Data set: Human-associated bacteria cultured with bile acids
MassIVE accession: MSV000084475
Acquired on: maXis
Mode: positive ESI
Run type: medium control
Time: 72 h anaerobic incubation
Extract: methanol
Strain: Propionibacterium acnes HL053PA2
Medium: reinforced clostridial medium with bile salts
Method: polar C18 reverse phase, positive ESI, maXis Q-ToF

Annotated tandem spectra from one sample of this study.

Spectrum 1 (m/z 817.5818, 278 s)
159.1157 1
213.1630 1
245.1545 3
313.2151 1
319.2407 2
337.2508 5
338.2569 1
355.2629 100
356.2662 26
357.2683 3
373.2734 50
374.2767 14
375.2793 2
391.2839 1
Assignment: Ion formula C48H81O10+; adduct and structure open. Likely class: Steroids and steroid derivatives.
Candidates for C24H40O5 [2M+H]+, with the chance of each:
cholic acid, CC(CCC(=O)O)C1CCC2C3C(O)CC4CC(O)CCC4(C)C3CC(O)C12C: 0.30
not listed: 0.70

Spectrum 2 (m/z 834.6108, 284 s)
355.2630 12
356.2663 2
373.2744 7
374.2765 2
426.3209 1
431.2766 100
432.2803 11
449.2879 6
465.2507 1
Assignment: Tentative composition C48H84NO10+.

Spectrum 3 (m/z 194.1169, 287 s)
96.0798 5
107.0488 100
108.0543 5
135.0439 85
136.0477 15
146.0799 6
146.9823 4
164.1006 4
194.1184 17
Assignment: Ion formula C11H16NO2+; adduct and structure open.
Candidates, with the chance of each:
(4-carboxyphenyl)methyl-trimethylazanium, C[N+](C)(C)Cc1ccc(C(=O)O)cc1 as [M]+: 0.14
2-phenyl-2-(trimethylazaniumyl)acetate, C[N+](C)(C)C(C(=O)[O-])c1ccccc1 as [M+H]+: 0.03
C[N+](C)(C)CC(=O)c1ccc(O)cc1 as [M]+ (in silico): 0.03
not listed: 0.80

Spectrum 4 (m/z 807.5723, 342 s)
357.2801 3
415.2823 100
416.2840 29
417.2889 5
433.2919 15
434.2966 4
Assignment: Ion formula C48H80NaO8+; adduct and structure open. Likely class: Steroids and steroid derivatives.

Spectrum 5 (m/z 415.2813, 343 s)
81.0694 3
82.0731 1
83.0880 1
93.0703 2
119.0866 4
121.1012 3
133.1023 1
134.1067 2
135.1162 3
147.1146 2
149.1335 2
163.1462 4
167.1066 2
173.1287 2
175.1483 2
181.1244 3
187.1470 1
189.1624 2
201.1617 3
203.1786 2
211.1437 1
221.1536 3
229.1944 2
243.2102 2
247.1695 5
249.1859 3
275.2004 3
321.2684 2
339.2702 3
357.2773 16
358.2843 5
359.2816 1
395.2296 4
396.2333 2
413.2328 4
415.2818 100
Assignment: [M+Na]+ of C24H40O4. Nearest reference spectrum Deoxycholic acid, C1CC2CC(O)CCC2(C)C2CC(O)C3(C)C(C(C)CCC(=O)O)CCC3C12; the fit is partial, so an isomer is as likely. The isomer ChenoDeoxyCholic acid (CC(CCC(=O)O)C1CCC2C3C(O)CC4CC(O)CCC4(C)C3CCC12C) fits about as well. Belongs to Steroids and steroid derivatives. Possibly an in-source product of 4.

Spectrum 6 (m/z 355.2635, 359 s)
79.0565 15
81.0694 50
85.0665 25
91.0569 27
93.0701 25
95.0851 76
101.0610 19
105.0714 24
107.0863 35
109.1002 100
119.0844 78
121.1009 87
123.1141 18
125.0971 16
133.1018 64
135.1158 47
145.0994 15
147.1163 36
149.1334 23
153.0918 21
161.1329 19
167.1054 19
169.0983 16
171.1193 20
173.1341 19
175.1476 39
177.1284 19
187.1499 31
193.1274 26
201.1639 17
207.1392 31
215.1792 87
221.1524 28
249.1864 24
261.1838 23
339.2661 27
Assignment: Ion formula C24H35O2+; adduct and structure open.

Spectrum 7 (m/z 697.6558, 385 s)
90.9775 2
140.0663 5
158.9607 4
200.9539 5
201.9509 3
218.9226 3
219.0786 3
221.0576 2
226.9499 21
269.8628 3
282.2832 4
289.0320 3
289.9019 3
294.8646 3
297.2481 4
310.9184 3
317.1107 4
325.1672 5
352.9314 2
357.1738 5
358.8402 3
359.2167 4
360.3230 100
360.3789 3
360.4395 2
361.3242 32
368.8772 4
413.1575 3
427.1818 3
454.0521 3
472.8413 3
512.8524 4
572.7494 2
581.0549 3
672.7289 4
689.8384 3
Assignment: Ion formula C44H86N2NaO2+; adduct and structure open.

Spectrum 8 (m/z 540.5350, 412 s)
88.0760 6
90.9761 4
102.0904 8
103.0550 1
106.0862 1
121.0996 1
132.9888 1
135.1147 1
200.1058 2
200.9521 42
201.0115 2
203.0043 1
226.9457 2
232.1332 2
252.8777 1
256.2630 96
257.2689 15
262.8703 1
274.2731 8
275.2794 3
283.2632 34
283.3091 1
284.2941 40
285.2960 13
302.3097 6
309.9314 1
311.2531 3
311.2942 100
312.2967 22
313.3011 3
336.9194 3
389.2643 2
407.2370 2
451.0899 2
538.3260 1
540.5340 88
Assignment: Ion formula C34H70NO3+; adduct and structure open.
